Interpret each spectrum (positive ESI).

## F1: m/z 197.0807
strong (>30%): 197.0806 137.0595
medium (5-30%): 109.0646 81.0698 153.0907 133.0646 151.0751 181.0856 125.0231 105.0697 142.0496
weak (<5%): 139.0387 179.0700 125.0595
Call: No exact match. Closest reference: Terrein, CCCC1CC(=O)C(=O)C1=O ([M+H]+ 155.0703), shifted by +42.0106 (+C2H2O). 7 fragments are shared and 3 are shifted. Likely C10H12O4, observed as [M+H]+. The scaffold is a hypothesis. RT 2.9 min.

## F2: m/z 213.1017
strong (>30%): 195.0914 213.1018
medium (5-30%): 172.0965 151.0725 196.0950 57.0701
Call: Ion C13H13N2O+, likely [M+H]+ of C13H12N2O; structure open. RT 2.9 min.
Candidates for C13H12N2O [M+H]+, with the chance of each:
- Cordysinin C, CC(O)c1nccc2c1[nH]c1ccccc12 (16%)
- 2-(9H-beta-Carbolin-1-yl)ethanol, OCCc1nccc2c1[nH]c1ccccc12 (10%)
- something else (74%)

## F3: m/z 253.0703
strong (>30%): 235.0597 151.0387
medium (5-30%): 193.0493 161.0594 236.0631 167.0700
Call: Ion C12H13O6+, likely [M+H]+ of C12H12O6; structure open. RT 2.8 min.
Candidates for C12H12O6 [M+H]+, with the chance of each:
- Cc1cc(O)cc2c1C(=O)CC(O)(CC(=O)O)O2 (in silico) (10%)
- 5-(2,4-dihydroxy-6-methylphenyl)-3,5-dioxopentanoic acid, Cc1cc(O)cc(O)c1C(=O)CC(=O)CC(=O)O (6%)
- CC1(O)CC(=O)c2c(CC(=O)O)cc(O)cc2O1 (in silico) (6%)
- something else (78%)

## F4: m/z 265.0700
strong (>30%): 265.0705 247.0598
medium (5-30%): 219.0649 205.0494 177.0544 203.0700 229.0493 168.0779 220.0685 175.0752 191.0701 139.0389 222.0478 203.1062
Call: Ion C13H13O6+, likely [M+H]+ of C13H12O6; structure open. RT 2.9 min.

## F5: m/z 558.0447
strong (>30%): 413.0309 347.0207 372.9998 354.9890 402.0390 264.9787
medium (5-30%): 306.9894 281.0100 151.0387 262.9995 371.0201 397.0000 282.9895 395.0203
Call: No confident match or formula. RT 2.8 min.

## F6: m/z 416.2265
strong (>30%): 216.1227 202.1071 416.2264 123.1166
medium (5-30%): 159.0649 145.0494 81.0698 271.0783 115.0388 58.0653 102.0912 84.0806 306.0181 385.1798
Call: Ion C20H34NO8+, likely [M+H]+ of C20H33NO8; structure open. RT 2.9 min.

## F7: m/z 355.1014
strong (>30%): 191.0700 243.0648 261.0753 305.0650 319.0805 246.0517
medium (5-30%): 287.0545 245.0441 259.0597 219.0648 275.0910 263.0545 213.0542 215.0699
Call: Composition C16H19O9+; not identified further. RT 2.9 min.

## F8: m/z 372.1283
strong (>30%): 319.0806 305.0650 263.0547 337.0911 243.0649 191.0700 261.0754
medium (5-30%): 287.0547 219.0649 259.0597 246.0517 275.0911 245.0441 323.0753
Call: Ion C16H22NO9+, likely [M+NH4]+ of C16H18O9; structure open. RT 2.9 min.

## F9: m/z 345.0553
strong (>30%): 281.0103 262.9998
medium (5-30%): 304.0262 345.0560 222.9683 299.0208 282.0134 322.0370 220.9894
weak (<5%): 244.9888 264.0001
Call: Unknown. RT 2.9 min.

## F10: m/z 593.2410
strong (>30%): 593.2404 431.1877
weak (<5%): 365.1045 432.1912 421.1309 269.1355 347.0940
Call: Ion C24H42NaO15+, likely [M+Na]+ of C24H42O15; structure open. RT 2.8 min.

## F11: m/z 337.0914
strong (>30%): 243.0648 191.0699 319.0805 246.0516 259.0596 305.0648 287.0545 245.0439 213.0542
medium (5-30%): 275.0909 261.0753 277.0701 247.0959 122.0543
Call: Composition C16H17O8+; not identified further. RT 2.9 min.

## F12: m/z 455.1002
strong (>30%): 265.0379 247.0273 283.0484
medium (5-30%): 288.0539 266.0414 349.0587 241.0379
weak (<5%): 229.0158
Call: Not annotated. RT 2.8 min.

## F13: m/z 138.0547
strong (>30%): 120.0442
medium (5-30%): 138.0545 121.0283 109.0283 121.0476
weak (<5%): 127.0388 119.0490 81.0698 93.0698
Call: Composition C7H8NO2+; not identified further. RT 2.9 min.

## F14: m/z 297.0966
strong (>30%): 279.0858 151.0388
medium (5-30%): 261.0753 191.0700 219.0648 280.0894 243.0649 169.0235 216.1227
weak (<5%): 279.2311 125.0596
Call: Ion C14H17O7+, likely [M+H]+ of C14H16O7; structure open. RT 2.8 min.
Candidates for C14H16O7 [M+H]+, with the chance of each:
- Cc1cc(O)cc2c1C(=O)CC(O)(CC(O)CC(=O)O)O2 (in silico) (10%)
- CC(=O)Oc1cc(O)c(C)cc1C(=O)CC(O)CC(=O)O (9%)
- something else (81%)

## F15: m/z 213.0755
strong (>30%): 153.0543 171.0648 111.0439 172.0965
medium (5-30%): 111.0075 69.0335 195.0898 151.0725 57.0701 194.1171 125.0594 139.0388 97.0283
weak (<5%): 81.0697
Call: Ion C10H13O5+, likely [M+H]+ of C10H12O5; structure open. RT 3.0 min.

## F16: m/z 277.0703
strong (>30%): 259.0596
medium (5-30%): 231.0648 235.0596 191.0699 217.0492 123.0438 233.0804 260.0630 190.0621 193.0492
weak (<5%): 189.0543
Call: Ion C14H13O6+, likely [M+H]+ of C14H12O6; structure open. RT 3.0 min.
Candidates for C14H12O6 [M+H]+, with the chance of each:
- CC(=O)c1c(O)cc(O)cc1Cc1cc(O)cc(=O)o1 (24%)
- something else (76%)

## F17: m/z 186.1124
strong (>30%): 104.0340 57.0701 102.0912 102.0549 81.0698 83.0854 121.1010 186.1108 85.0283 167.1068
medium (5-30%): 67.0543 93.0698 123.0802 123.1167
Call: Composition C9H16NO3+; not identified further. RT 2.8 min.

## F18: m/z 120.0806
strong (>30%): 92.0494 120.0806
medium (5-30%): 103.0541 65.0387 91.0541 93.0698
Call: Composition C8H10N+; not identified further. RT 2.8 min.

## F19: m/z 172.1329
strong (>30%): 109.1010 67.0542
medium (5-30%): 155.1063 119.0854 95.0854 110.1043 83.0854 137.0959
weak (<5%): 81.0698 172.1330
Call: Composition C9H18NO2+; not identified further. RT 2.8 min.

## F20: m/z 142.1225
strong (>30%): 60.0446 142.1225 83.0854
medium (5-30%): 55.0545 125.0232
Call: Ion C8H16NO+, likely [M+H]+ of C8H15NO; structure open. RT 2.9 min.
Candidates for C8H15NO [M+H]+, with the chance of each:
- N-Cyclohexylacetamide, CC(=O)NC1CCCCC1 (47%)
- something else (53%)

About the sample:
Organism: Alternaria
Instrument: Q Exactive
Preparation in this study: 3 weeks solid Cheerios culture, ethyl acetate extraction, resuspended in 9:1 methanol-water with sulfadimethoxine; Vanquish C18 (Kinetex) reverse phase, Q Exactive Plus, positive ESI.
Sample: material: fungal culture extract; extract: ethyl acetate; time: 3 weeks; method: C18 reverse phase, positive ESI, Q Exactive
Study: Chemical and Genetic Fungal Diversity
